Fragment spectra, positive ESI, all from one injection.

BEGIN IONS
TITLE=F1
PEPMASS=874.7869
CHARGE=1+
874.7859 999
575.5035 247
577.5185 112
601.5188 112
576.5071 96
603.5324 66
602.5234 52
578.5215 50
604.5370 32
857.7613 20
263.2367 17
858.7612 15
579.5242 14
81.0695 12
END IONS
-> triacylglycerol; TG 52:3; C55H100O6; [M+NH4]+. Elutes at 10.5 min.
Assigned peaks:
81.0695 C6H9+
263.2367 C18H31O+
575.5035 C37H67O4+
577.5185 C37H69O4+
601.5188 C39H69O4+
603.5324 C39H71O4+
857.7613 C55H101O6+ loss of NH3
874.7859 C55H104NO6+ (precursor)

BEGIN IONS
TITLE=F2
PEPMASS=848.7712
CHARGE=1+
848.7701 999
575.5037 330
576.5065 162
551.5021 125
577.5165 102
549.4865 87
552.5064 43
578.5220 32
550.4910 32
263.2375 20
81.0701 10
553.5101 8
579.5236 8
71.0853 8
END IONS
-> triacylglycerol; TG 50:2; C53H98O6; [M+NH4]+. Elutes at 10.5 min.
Assigned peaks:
263.2375 C18H31O+
549.4865 C35H65O4+
551.5021 C35H67O4+
575.5037 C37H67O4+
577.5165 C37H69O4+
848.7701 C53H102NO6+ (precursor)

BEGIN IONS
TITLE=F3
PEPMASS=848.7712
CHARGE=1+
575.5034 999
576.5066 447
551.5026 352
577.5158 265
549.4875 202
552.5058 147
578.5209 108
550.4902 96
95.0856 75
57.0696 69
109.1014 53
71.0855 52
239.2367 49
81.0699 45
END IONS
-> [M+NH4]+ of TG 50:2, C53H98O6 (rule-based lipid annotation). Elutes at 10.5 min.
Assigned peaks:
57.0696 C4H9+
71.0855 C5H11+
81.0699 C6H9+
95.0856 C7H11+
109.1014 C8H13+
239.2367 C16H31O+
549.4875 C35H65O4+
551.5026 C35H67O4+
575.5034 C37H67O4+

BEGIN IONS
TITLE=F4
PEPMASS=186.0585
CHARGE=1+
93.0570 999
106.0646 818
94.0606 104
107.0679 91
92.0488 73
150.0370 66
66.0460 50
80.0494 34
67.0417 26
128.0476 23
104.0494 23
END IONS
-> Likely formula C8H11NO2S ([M+H]+, ion C8H12NO2S+). Elutes at 10.6 min.
Assigned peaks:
92.0488 C6H6N+ loss of C2H6O2S
93.0570 C6H7N+•
106.0646 C7H8N+ loss of CH4O2S
150.0370 C8H8NS+ loss of 2 H2O

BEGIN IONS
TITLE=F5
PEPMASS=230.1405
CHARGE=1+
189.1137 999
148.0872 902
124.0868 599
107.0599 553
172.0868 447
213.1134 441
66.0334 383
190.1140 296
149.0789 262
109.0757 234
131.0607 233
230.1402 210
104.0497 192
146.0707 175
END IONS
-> Tentative composition C12H16N5+. Elutes at 10.6 min.
Assigned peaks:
66.0334 C4H4N+
104.0497 C7H6N+
107.0599 C6H7N2+
109.0757 C6H9N2+
124.0868 C6H10N3+
131.0607 C8H7N2+ loss of C4H9N3
146.0707 C8H8N3+ loss of C4H8N2
148.0872 C8H10N3+ loss of C4H6N2
172.0868 C10H10N3+ loss of C2H6N2
189.1137 C10H13N4+ loss of C2H3N
213.1134 C12H13N4+ loss of NH3
230.1402 C12H16N5+ (precursor)

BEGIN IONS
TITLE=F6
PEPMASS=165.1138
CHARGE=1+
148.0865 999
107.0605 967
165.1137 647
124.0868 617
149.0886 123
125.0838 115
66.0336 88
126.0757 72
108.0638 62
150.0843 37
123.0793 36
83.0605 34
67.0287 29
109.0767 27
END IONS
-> Ion formula C8H13N4+; adduct and structure open. Elutes at 10.6 min.
Assigned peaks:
66.0336 C4H4N+ loss of C4H9N3
107.0605 C6H7N2+ loss of C2H6N2
124.0868 C6H10N3+ loss of C2H3N
148.0865 C8H10N3+ loss of NH3
165.1137 C8H13N4+ (precursor)

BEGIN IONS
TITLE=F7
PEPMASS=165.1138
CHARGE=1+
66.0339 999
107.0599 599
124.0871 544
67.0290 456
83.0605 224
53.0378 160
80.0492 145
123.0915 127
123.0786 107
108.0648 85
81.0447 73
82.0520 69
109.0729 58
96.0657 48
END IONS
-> Ion formula C8H13N4+; adduct and structure open. Elutes at 10.6 min.
Assigned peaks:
53.0378 C4H5+
66.0339 C4H4N+ loss of C4H9N3
67.0290 C3H3N2+ loss of C5H10N2
80.0492 C5H6N+ loss of C3H7N3
81.0447 C4H5N2+ loss of C4H8N2
83.0605 C4H7N2+ loss of C4H6N2
107.0599 C6H7N2+ loss of C2H6N2
123.0786 C6H9N3+•
123.0915 C7H11N2+ loss of CH2N2
124.0871 C6H10N3+ loss of C2H3N

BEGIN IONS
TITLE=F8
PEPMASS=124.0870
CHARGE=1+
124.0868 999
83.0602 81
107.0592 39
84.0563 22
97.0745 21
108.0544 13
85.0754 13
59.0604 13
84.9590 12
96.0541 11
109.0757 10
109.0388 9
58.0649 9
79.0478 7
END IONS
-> Ion formula C6H10N3+; adduct and structure open. Elutes at 10.6 min.
Assigned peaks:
58.0649 C3H8N+ loss of C3H2N2
59.0604 C2H7N2+ loss of C4H3N
83.0602 C4H7N2+ loss of C2H3N
84.0563 C3H6N3+ loss of C3H4
85.0754 C4H9N2+ loss of C2HN
124.0868 C6H10N3+ (precursor)

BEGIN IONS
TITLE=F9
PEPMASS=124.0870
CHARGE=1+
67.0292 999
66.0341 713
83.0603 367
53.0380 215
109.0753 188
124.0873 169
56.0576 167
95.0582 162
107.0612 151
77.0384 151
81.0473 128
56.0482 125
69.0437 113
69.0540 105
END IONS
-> Ion formula C6H10N3+; adduct and structure open. Elutes at 10.6 min.
Assigned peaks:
53.0380 C4H5+ loss of C2H5N3
66.0341 C4H4N+ loss of C2H6N2
67.0292 C3H3N2+ loss of C3H7N
69.0437 C3H5N2+ loss of C3H5N
83.0603 C4H7N2+ loss of C2H3N
107.0612 C6H7N2+ loss of NH3
124.0873 C6H10N3+ (precursor)

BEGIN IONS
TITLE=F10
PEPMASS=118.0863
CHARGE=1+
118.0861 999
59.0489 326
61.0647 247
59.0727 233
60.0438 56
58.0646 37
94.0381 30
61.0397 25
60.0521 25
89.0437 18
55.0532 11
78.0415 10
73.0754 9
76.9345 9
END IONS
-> Ion formula C5H12NO2+; adduct and structure open. Elutes at 10.8 min.
Possible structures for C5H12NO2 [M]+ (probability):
methoxycarbonyl(trimethyl)azanium, COC(=O)[N+](C)(C)C 25%
C[N+](C)(C)COC=O (in silico) 4%
none of these 71%
Assigned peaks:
58.0646 C3H8N+ loss of C2H4O2
59.0489 C3H7O+ loss of C2H5NO
60.0438 C2H6NO+ loss of C3H6O
61.0647 C3H9O+ loss of C2H3NO
118.0861 C5H12NO2+ (precursor)

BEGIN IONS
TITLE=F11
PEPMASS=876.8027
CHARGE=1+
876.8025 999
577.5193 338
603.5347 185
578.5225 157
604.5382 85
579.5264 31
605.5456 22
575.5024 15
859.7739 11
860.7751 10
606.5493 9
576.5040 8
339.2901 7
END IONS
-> [M+NH4]+ of TG 52:2, C55H102O6 (rule-based lipid annotation). Elutes at 10.8 min.
Assigned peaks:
575.5024 C37H67O4+
577.5193 C37H69O4+
603.5347 C39H71O4+
876.8025 C55H106NO6+ (precursor)

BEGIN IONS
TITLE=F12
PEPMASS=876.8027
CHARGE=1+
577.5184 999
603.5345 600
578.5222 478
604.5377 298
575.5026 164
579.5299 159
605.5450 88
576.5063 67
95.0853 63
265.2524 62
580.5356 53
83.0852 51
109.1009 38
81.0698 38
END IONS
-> [M+NH4]+ of TG 52:2, C55H102O6 (rule-based lipid annotation). Elutes at 10.9 min.
Assigned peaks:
83.0852 C6H11+
95.0853 C7H11+
265.2524 C18H33O+
575.5026 C37H67O4+
577.5184 C37H69O4+
603.5345 C39H71O4+

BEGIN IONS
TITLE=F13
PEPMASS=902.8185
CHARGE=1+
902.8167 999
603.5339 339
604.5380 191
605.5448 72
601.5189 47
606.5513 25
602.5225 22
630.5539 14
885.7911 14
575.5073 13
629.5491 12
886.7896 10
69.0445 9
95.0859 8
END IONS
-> Level 3: TG 54:3 | C57H104O6 | [M+NH4]+. Sum composition; the individual chains are not resolved. Elutes at 10.9 min.
Assigned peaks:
601.5189 C39H69O4+
603.5339 C39H71O4+
902.8167 C57H108NO6+ (precursor)

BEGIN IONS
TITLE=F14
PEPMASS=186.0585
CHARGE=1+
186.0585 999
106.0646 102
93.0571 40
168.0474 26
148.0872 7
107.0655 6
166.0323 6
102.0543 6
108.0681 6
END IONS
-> Likely formula C8H11NO2S ([M+H]+, ion C8H12NO2S+). Elutes at 11.0 min.
Assigned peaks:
93.0571 C6H7N+•
102.0543 C4H8NO2+ loss of C4H4S
106.0646 C7H8N+ loss of CH4O2S
168.0474 C8H10NOS+ loss of H2O
186.0585 C8H12NO2S+ (precursor)

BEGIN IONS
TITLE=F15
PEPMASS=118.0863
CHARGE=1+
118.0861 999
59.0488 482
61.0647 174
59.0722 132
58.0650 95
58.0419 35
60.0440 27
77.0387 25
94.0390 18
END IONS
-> Ion formula C5H12NO2+; adduct and structure open. Elutes at 11.0 min.
Possible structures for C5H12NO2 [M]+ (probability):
methoxycarbonyl(trimethyl)azanium, COC(=O)[N+](C)(C)C 25%
C[N+](C)(C)COC=O (in silico) 4%
none of these 71%
Assigned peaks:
58.0650 C3H8N+ loss of C2H4O2
59.0488 C3H7O+ loss of C2H5NO
60.0440 C2H6NO+ loss of C3H6O
61.0647 C3H9O+ loss of C2H3NO
118.0861 C5H12NO2+ (precursor)

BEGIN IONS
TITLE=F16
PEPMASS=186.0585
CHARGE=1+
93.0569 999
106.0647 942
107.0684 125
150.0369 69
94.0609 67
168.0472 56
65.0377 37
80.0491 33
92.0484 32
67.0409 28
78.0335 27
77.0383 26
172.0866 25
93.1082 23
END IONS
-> Likely formula C8H11NO2S ([M+H]+, ion C8H12NO2S+). Elutes at 11.1 min.
Assigned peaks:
93.0569 C6H7N+•
106.0647 C7H8N+ loss of CH4O2S
150.0369 C8H8NS+ loss of 2 H2O
168.0472 C8H10NOS+ loss of H2O

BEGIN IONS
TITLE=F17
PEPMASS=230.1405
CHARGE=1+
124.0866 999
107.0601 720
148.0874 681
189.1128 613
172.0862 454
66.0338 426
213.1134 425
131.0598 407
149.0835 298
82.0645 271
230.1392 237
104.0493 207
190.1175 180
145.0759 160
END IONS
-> Tentative composition C12H16N5+. Elutes at 11.1 min.
Assigned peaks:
66.0338 C4H4N+
82.0645 C5H8N+
104.0493 C7H6N+
107.0601 C6H7N2+
124.0866 C6H10N3+
131.0598 C8H7N2+ loss of C4H9N3
145.0759 C9H9N2+ loss of C3H7N3
148.0874 C8H10N3+ loss of C4H6N2
172.0862 C10H10N3+ loss of C2H6N2
189.1128 C10H13N4+ loss of C2H3N
213.1134 C12H13N4+ loss of NH3
230.1392 C12H16N5+ (precursor)

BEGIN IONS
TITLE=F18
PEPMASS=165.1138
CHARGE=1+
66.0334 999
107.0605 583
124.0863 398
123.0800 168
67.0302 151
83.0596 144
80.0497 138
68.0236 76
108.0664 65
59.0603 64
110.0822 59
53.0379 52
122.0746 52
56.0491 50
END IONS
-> Ion formula C8H13N4+; adduct and structure open. Elutes at 11.1 min.
Assigned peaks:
53.0379 C4H5+
56.0491 C3H6N+
59.0603 C2H7N2+
66.0334 C4H4N+ loss of C4H9N3
80.0497 C5H6N+ loss of C3H7N3
83.0596 C4H7N2+ loss of C4H6N2
107.0605 C6H7N2+ loss of C2H6N2
124.0863 C6H10N3+ loss of C2H3N

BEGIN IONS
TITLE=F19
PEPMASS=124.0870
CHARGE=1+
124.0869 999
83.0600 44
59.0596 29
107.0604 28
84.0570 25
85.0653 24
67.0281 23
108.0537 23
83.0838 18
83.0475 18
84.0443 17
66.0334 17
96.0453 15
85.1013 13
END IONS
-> Ion formula C6H10N3+; adduct and structure open. Elutes at 11.1 min.
Assigned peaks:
59.0596 C2H7N2+ loss of C4H3N
66.0334 C4H4N+ loss of C2H6N2
67.0281 C3H3N2+ loss of C3H7N
83.0600 C4H7N2+ loss of C2H3N
107.0604 C6H7N2+ loss of NH3
124.0869 C6H10N3+ (precursor)

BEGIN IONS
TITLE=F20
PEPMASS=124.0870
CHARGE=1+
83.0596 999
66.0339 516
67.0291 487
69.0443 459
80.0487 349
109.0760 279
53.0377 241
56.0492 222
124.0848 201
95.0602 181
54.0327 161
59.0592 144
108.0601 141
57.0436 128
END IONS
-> Ion formula C6H10N3+; adduct and structure open. Class: Diazines. Elutes at 11.2 min.
Assigned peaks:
53.0377 C4H5+ loss of C2H5N3
56.0492 C3H6N+ loss of C3H4N2
66.0339 C4H4N+ loss of C2H6N2
67.0291 C3H3N2+ loss of C3H7N
69.0443 C3H5N2+ loss of C3H5N
80.0487 C5H6N+ loss of CH4N2
83.0596 C4H7N2+ loss of C2H3N
95.0602 C5H7N2+ loss of CH3N

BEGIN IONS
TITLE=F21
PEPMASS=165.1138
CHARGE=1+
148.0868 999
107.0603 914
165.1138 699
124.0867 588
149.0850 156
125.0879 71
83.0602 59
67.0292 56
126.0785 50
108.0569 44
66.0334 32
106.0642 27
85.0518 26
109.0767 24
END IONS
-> Ion formula C8H13N4+; adduct and structure open. Elutes at 11.2 min.
Assigned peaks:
67.0292 C3H3N2+ loss of C5H10N2
83.0602 C4H7N2+ loss of C4H6N2
107.0603 C6H7N2+ loss of C2H6N2
124.0867 C6H10N3+ loss of C2H3N
148.0868 C8H10N3+ loss of NH3
165.1138 C8H13N4+ (precursor)

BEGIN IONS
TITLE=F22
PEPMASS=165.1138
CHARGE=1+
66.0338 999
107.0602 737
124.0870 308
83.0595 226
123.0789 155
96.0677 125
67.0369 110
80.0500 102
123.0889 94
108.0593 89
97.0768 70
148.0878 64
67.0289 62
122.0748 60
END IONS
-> Ion formula C8H13N4+; adduct and structure open. Elutes at 11.2 min.
Assigned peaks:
66.0338 C4H4N+ loss of C4H9N3
67.0289 C3H3N2+ loss of C5H10N2
80.0500 C5H6N+ loss of C3H7N3
83.0595 C4H7N2+ loss of C4H6N2
97.0768 C5H9N2+ loss of C3H4N2
107.0602 C6H7N2+ loss of C2H6N2
123.0789 C6H9N3+•
124.0870 C6H10N3+ loss of C2H3N

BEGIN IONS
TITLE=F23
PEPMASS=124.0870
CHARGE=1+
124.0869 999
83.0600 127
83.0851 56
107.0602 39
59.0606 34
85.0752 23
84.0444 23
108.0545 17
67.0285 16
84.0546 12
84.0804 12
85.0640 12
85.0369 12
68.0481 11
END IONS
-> Ion formula C6H10N3+; adduct and structure open. Elutes at 11.2 min.
Assigned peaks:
59.0606 C2H7N2+ loss of C4H3N
67.0285 C3H3N2+ loss of C3H7N
83.0600 C4H7N2+ loss of C2H3N
84.0546 C3H6N3+ loss of C3H4
84.0804 C5H10N+ loss of CN2
85.0752 C4H9N2+ loss of C2HN
107.0602 C6H7N2+ loss of NH3
108.0545 C5H6N3+ loss of CH4
124.0869 C6H10N3+ (precursor)

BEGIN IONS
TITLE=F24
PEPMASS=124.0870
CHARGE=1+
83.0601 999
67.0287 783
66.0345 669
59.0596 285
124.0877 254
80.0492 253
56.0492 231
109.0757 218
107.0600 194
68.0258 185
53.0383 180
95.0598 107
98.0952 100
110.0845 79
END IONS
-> Ion formula C6H10N3+; adduct and structure open. Elutes at 11.2 min.
Assigned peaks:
53.0383 C4H5+ loss of C2H5N3
56.0492 C3H6N+ loss of C3H4N2
59.0596 C2H7N2+ loss of C4H3N
66.0345 C4H4N+ loss of C2H6N2
67.0287 C3H3N2+ loss of C3H7N
80.0492 C5H6N+ loss of CH4N2
83.0601 C4H7N2+ loss of C2H3N
95.0598 C5H7N2+ loss of CH3N
107.0600 C6H7N2+ loss of NH3
124.0877 C6H10N3+ (precursor)

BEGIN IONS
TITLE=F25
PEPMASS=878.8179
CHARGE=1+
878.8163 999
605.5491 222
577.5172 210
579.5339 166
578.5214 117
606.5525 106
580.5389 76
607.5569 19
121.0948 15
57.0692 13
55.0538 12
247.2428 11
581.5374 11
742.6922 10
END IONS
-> Lipid: TG 52:1 (C55H104O6, [M+NH4]+). Elutes at 11.2 min.
Assigned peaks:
55.0538 C4H7+
57.0692 C4H9+
247.2428 C18H31+
577.5172 C37H69O4+
579.5339 C37H71O4+
605.5491 C39H73O4+
742.6922 C45H92NO6+
878.8163 C55H108NO6+ (precursor)

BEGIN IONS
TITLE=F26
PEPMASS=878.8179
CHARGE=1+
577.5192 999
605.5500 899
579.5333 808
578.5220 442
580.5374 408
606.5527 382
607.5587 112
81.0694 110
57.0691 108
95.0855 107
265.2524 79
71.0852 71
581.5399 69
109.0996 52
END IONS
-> Level 3: TG 52:1 | C55H104O6 | [M+NH4]+. Elutes at 11.3 min.
Assigned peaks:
57.0691 C4H9+
71.0852 C5H11+
81.0694 C6H9+
95.0855 C7H11+
265.2524 C18H33O+
577.5192 C37H69O4+
579.5333 C37H71O4+
605.5500 C39H73O4+

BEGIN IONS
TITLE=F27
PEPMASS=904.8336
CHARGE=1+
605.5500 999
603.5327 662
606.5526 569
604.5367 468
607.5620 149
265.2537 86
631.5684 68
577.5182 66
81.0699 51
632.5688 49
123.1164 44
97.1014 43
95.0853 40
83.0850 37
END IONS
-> [M+NH4]+ of TG 54:2, C57H106O6 (rule-based lipid annotation). Elutes at 11.3 min.
Assigned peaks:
81.0699 C6H9+
95.0853 C7H11+
97.1014 C7H13+
123.1164 C9H15+
577.5182 C37H69O4+
603.5327 C39H71O4+
605.5500 C39H73O4+

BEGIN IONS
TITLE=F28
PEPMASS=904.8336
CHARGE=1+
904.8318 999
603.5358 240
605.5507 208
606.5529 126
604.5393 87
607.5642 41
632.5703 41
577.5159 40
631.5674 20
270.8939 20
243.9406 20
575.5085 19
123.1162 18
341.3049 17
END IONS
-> Level 3: TG 54:2 | C57H106O6 | [M+NH4]+. Elutes at 11.3 min.
Assigned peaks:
123.1162 C9H15+
341.3049 C21H41O3+
603.5358 C39H71O4+
605.5507 C39H73O4+
607.5642 C39H75O4+
631.5674 C41H75O4+
904.8318 C57H110NO6+ (precursor)

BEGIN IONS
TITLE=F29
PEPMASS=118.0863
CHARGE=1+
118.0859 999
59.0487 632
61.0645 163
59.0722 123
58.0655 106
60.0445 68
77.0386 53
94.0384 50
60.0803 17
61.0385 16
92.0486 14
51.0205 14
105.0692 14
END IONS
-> Ion formula C5H12NO2+; adduct and structure open. Elutes at 11.5 min.
Possible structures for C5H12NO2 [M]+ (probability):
methoxycarbonyl(trimethyl)azanium, COC(=O)[N+](C)(C)C 25%
C[N+](C)(C)COC=O (in silico) 4%
none of these 71%
Assigned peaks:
58.0655 C3H8N+ loss of C2H4O2
59.0487 C3H7O+ loss of C2H5NO
60.0445 C2H6NO+ loss of C3H6O
61.0645 C3H9O+ loss of C2H3NO
118.0859 C5H12NO2+ (precursor)

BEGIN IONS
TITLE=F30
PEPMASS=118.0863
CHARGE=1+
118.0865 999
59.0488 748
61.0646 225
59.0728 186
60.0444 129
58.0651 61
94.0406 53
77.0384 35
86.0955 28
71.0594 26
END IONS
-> Ion formula C5H12NO2+; adduct and structure open. Elutes at 11.5 min.
Possible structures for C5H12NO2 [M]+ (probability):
methoxycarbonyl(trimethyl)azanium, COC(=O)[N+](C)(C)C 25%
C[N+](C)(C)COC=O (in silico) 4%
none of these 71%
Assigned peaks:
58.0651 C3H8N+ loss of C2H4O2
59.0488 C3H7O+ loss of C2H5NO
60.0444 C2H6NO+ loss of C3H6O
61.0646 C3H9O+ loss of C2H3NO
118.0865 C5H12NO2+ (precursor)

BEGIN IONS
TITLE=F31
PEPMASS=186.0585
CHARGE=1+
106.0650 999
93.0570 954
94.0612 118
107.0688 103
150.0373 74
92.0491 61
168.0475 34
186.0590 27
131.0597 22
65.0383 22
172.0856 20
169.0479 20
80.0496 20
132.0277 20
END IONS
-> Likely formula C8H11NO2S ([M+H]+, ion C8H12NO2S+). Class: Pyridines and derivatives. Elutes at 11.6 min.
Assigned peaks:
92.0491 C6H6N+ loss of C2H6O2S
93.0570 C6H7N+•
106.0650 C7H8N+ loss of CH4O2S
150.0373 C8H8NS+ loss of 2 H2O
186.0590 C8H12NO2S+ (precursor)

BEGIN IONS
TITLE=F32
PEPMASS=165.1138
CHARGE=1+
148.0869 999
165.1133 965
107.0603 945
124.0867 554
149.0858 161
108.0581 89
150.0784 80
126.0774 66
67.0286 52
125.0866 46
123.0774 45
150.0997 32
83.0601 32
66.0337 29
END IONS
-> Ion formula C8H13N4+; adduct and structure open. Elutes at 11.7 min.
Assigned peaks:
67.0286 C3H3N2+ loss of C5H10N2
107.0603 C6H7N2+ loss of C2H6N2
124.0867 C6H10N3+ loss of C2H3N
148.0869 C8H10N3+ loss of NH3
165.1133 C8H13N4+ (precursor)

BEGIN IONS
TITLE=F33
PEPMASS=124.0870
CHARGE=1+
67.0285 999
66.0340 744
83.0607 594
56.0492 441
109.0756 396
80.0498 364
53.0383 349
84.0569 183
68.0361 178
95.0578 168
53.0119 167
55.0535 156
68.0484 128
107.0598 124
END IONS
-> Ion formula C6H10N3+; adduct and structure open. Elutes at 11.7 min.
Assigned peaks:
53.0383 C4H5+ loss of C2H5N3
55.0535 C4H7+ loss of C2H3N3
56.0492 C3H6N+ loss of C3H4N2
66.0340 C4H4N+ loss of C2H6N2
67.0285 C3H3N2+ loss of C3H7N
80.0498 C5H6N+ loss of CH4N2
83.0607 C4H7N2+ loss of C2H3N
107.0598 C6H7N2+ loss of NH3

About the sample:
Sample origin: Mus musculus
Method: lipidomics CSH positive MS/MS
Material: gastric antrum isolated glands
Project: Metabolomics Workbench ST000354 - GNPS - Metabolite comparison of mouse gastric tissue and glands
Accession: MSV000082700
